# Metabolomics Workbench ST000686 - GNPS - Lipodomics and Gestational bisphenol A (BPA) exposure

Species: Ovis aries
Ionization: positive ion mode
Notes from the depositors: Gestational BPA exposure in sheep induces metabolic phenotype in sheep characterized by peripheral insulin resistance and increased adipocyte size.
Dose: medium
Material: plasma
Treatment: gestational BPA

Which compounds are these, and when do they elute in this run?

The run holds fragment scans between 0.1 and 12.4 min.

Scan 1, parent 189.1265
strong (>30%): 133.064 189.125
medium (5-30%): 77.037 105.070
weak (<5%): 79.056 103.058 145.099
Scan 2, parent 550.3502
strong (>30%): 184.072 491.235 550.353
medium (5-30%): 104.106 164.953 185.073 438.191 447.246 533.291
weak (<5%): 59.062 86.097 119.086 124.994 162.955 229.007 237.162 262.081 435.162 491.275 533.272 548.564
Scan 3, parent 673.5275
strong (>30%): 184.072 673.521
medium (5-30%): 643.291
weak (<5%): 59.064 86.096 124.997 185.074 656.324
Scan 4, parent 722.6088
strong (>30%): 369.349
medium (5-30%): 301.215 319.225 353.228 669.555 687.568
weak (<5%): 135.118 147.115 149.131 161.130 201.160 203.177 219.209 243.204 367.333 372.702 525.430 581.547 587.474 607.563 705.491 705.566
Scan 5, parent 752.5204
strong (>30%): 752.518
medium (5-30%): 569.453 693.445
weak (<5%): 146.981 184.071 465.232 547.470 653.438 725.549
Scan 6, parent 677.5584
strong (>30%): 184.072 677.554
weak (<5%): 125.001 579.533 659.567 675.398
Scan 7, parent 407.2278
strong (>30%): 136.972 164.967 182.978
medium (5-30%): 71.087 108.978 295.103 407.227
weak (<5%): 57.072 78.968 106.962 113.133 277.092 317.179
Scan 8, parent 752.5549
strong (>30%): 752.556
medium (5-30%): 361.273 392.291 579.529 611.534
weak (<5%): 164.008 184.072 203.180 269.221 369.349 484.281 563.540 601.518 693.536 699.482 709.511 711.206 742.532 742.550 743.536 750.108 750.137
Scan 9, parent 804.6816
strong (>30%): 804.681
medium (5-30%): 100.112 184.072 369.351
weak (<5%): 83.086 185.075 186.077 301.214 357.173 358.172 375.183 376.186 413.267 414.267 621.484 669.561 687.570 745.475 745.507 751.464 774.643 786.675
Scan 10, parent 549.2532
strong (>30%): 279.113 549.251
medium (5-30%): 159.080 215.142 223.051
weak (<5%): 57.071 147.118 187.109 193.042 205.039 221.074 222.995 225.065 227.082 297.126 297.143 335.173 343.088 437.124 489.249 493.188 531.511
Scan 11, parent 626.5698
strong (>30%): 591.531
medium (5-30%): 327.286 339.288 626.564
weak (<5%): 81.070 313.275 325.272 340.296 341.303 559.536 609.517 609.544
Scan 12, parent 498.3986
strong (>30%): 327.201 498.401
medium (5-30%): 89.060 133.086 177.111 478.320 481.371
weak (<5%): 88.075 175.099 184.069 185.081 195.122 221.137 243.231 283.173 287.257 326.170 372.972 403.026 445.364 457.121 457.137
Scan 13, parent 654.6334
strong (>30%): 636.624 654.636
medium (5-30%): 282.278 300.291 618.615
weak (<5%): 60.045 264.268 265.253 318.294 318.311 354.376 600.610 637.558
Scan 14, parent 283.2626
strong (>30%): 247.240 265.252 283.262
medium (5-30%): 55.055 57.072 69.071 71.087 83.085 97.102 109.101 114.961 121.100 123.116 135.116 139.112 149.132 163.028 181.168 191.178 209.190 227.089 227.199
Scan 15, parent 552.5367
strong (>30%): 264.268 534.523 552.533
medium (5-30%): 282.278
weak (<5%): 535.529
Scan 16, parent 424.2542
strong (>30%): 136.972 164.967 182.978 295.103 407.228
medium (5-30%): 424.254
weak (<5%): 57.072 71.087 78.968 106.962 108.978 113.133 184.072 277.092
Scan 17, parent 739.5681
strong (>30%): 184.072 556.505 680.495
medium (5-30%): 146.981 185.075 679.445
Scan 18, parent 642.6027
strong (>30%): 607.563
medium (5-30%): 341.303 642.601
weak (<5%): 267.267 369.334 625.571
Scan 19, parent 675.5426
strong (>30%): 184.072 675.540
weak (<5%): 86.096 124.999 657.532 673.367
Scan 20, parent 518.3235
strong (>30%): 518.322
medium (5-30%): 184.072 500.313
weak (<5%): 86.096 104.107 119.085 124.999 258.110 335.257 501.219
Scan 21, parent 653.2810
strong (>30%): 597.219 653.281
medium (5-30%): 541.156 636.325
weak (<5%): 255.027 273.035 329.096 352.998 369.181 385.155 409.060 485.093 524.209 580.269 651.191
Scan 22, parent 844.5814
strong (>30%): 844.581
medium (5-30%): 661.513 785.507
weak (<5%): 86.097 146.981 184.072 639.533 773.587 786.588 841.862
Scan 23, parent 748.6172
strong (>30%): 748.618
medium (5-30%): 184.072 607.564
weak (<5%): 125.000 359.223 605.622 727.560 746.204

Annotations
1 (189.1265): Ion formula C13H17O+; adduct and structure open. Eluted at 94 s.
Annotated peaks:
  77.037 C6H5+
  105.070 C8H9+ (C5H8O lost)
  133.064 C9H9O+ (C4H8 lost)
  189.125 precursor
Possible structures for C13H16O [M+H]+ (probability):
  1-(4-ethylphenyl)-3-methylbut-2-en-1-one, CCc1ccc(C(=O)C=C(C)C)cc1 0.12
  none of these 0.88
2 (550.3502): Ion formula C27H53NO8P+; adduct and structure open. Confidence 0.97. Eluted at 115 s.
Annotated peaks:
  104.106 C5H14NO+
  184.072 C5H15NO4P+
  550.353 precursor
3 (673.5275): sphingomyelin; SM 32:2;O2; C37H73N2O6P; [M+H]+. Eluted at 277 s.
Annotated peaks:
  184.072 C5H15NO4P+
  673.521 precursor
4 (722.6088): Lipid CE 20:4;O2 (C47H76O4, [M+NH4]+); chains and positions are not fixed. Confidence 0.91. Eluted at 482 s.
Annotated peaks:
  301.215 C20H29O2+
  319.225 C20H31O3+
  369.349 C27H45+
  669.555 C47H73O2+ (2 H2O + NH3 lost)
  687.568 C47H75O3+ (H2O + NH3 lost)
5 (752.5204): C40H76NNaO8P+; most likely C40H76NO8P as [M+Na]+. No structure assigned. Class: Glycerophospholipids. Eluted at 349 s.
Annotated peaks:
  146.981 C2H5NaO4P+
  184.071 C9H12O4+•
  693.445 C37H67NaO8P+ (C3H9N lost)
  752.518 precursor
6 (677.5584): sphingomyelin; SM 32:0;O2; C37H77N2O6P; [M+H]+. Eluted at 333 s.
Annotated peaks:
  184.072 C5H15NO4P+
  677.554 precursor
7 (407.2278): C20H39O4S2+; most likely C20H38O4S2 as [M+H]+. No structure assigned. Confidence 0.94. Eluted at 246 s.
Annotated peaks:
  108.978 C2H5OS2+
  136.972 C3H5O2S2+
  164.967 C4H5O3S2+
  182.978 C4H7O4S2+
  295.103 C12H23O4S2+
  407.227 precursor
Possible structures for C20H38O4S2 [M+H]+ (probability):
  CCCCC(CC)COC(=O)CSSCC(=O)OCC(CC)CCCC 0.36
  CCCCC(C)CCOC(=O)CSSCC(=O)OCCC(C)CCCC 0.05
  CC(C)CCC(C)COC(=O)CSSCC(=O)OCC(C)CCC(C)C 0.05
  octyl 2-[(2-octoxy-2-oxoethyl)disulfanyl]acetate, CCCCCCCCOC(=O)CSSCC(=O)OCCCCCCCC 0.04
  CCCC(C)C(C)COC(=O)CSSCC(=O)OCC(C)C(C)CCC 0.04
  none of these 0.46
8 (752.5549): Ion formula C43H79NO7P+; adduct and structure open. Eluted at 443 s.
Annotated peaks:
  184.072 C5H15NO4P+
  203.180 C15H23+
  361.273 C23H37O3+
  369.349 C27H45+
  484.281 C25H43NO6P+
  563.540 C37H71O3+
  601.518 C39H69O4+
  709.511 C41H74O7P+ (C2H5N lost)
  752.556 precursor
9 (804.6816): Lipid: PC O-38:0 (C46H94NO7P, [M+H]+). Only the total of carbons and double bonds is known. Eluted at 480 s.
Annotated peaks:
  100.112 C6H14N+
  184.072 C5H15NO4P+
  301.214 C20H29O2+
  369.351 C27H45+
  621.484 C34H70O7P+
  786.675 C46H93NO6P+ (H2O lost)
  804.681 precursor
10 (549.2532): C29H43O6P2+; most likely C29H42O6P2 as [M+H]+. No structure assigned. Class: Benzene and substituted derivatives. Eluted at 437 s.
Annotated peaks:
  159.080 C11H11O+
  205.039 C4H15O5P2+
  215.142 C15H19O+
  223.051 C11H12O3P+
  227.082 C11H16O3P+
  279.113 C15H20O3P+
  297.126 C22H17O+
  335.173 C12H33O6P2+
  493.188 C25H35O6P2+ (C4H8 lost)
  549.251 precursor
Possible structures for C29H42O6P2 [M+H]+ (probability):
  CC(C)(C)c1ccc(OP2OCC3(CO2)COP(Oc2ccc(C(C)(C)C)cc2C(C)(C)C)OC3)cc1 0.43
  CC(C)(C)c1ccc(OP2OCC3(COP(Oc4ccccc4C(C)(C)C)OC3)CO2)c(C(C)(C)C)c1 0.32
  none of these 0.25
11 (626.5698): C38H76NO5+; most likely C38H72O5 as [M+NH4]+. No structure assigned. Class: Glycerolipids. Eluted at 494 s.
Annotated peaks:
  339.288 C21H39O3+
  591.531 C38H71O4+ (H2O + NH3 lost)
  609.544 C38H73O5+ (NH3 lost)
  626.564 precursor
12 (498.3986): C25H56NO8+; most likely C25H52O8 as [M+NH4]+. No structure assigned. Class: Organooxygen compounds. Confidence 0.95. Eluted at 81 s.
Annotated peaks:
  89.060 C4H9O2+
  133.086 C6H13O3+
  177.111 C8H17O4+
  221.137 C10H21O5+
  243.231 C15H31O2+
  283.173 C12H27O7+
  327.201 C14H31O8+
  481.371 C25H53O8+ (NH3 lost)
  498.401 precursor
Possible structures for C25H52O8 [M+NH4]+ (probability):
  CCCCCCCCCCCOCCOCCOCCOCCOCCOCCOCCO 0.30
  CCCCCCCCCC(C)OCCOCCOCCOCCOCCOCCOCCO (in silico) 0.06
  none of these 0.64
13 (654.6334): C41H84NO4+; most likely C41H83NO4 as [M+H]+. No structure assigned. Confidence 0.97. Eluted at 476 s.
Annotated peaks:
  264.268 C18H34N+
  282.278 C18H36NO+
  618.615 C41H80NO2+ (2 H2O lost)
  636.624 C41H82NO3+ (H2O lost)
  654.636 precursor
14 (283.2626): Ion formula C18H35O2+; adduct and structure open. Eluted at 186 s.
Annotated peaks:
  69.071 C5H9+
  83.085 C6H11+
  109.101 C8H13+
  121.100 C9H13+
  123.116 C9H15+
  135.116 C10H15+
  139.112 C9H15O+
  149.132 C11H17+
  209.190 C14H25O+ (C4H10O lost)
  227.199 C14H27O2+ (C4H8 lost)
  247.240 C18H31+ (2 H2O lost)
  265.252 C18H33O+ (H2O lost)
  283.262 precursor
15 (552.5367): C35H70NO3+; most likely C35H69NO3 as [M+H]+. No structure assigned. Class: Sphingolipids. Confidence 1.00. Eluted at 468 s.
Annotated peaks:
  264.268 C18H34N+
  282.278 C18H36NO+
  534.523 C35H68NO2+ (H2O lost)
  552.533 precursor
16 (424.2542): C20H42NO4S2+; most likely C20H38O4S2 as [M+NH4]+. No structure assigned. Confidence 0.95. Eluted at 247 s.
Annotated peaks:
  108.978 C2H5OS2+
  136.972 C3H5O2S2+
  164.967 C4H5O3S2+
  182.978 C4H7O4S2+
  295.103 C12H23O4S2+
  407.228 C20H39O4S2+ (NH3 lost)
  424.254 precursor
Possible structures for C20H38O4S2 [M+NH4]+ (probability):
  CCCCC(CC)COC(=O)CSSCC(=O)OCC(CC)CCCC 0.29
  CC(C)CCCCCOC(=O)CSSCC(=O)OCCCCCC(C)C 0.14
  octyl 2-[(2-octoxy-2-oxoethyl)disulfanyl]acetate, CCCCCCCCOC(=O)CSSCC(=O)OCCCCCCCC 0.07
  CCCCC(C)CCOC(=O)CSSCC(=O)OCCC(C)CCCC 0.04
  CC(C)CCC(C)COC(=O)CSSCC(=O)OCC(C)CCC(C)C 0.03
  none of these 0.43
17 (739.5681): Ion formula C40H81N2NaO6P+; adduct and structure open. Eluted at 353 s.
Annotated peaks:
  146.981 C2H5NaO4P+
  680.495 C37H72NNaO6P+ (C3H9N lost)
18 (642.6027): Level 3: DG 18:0_18:0 | C39H76O5 | [M+NH4]+. Eluted at 533 s.
Annotated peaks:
  341.303 C21H41O3+
  607.563 C39H75O4+ (H2O + NH3 lost)
  642.601 precursor
19 (675.5426): [M+H]+ of SM 32:1;O2, C37H75N2O6P (rule-based lipid annotation). Only the total of carbons and double bonds is known. Eluted at 320 s.
Annotated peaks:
  184.072 C5H15NO4P+
  657.532 C37H74N2O5P+ (H2O lost)
  675.540 precursor
20 (518.3235): Fragments are those of a lysophosphatidylcholine. Mass fits LPC 18:3, C26H48NO7P, as [M+H]+. Eluted at 67 s.
Annotated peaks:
  104.107 C5H14NO+
  124.999 C2H6O4P+
  184.072 C5H15NO4P+
  500.313 C26H47NO6P+ (H2O lost)
  518.322 precursor
21 (653.2810): C36H40F3N2O6+ fits the precursor and fragments; [M+H]+ of C36H39F3N2O6. Structure not assigned. Eluted at 223 s.
Annotated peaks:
  485.093 C24H16F3N2O6+
  541.156 C28H24F3N2O6+
  580.269 C34H37F3NO4+ (C2H3NO2 lost)
  597.219 C32H32F3N2O6+ (C4H8 lost)
  653.281 precursor
22 (844.5814): C47H84NNaO8P+; most likely C47H84NO8P as [M+Na]+. No structure assigned. Confidence 0.94. Eluted at 406 s.
Annotated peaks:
  146.981 C2H5NaO4P+
  785.507 C44H75NaO8P+ (C3H9N lost)
  844.581 precursor
23 (748.6172): Lipid: PC O-34:0 (C42H86NO7P, [M+H]+). Eluted at 476 s.
Annotated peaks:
  184.072 C5H15NO4P+
  607.564 C39H75O4+
  748.618 precursor
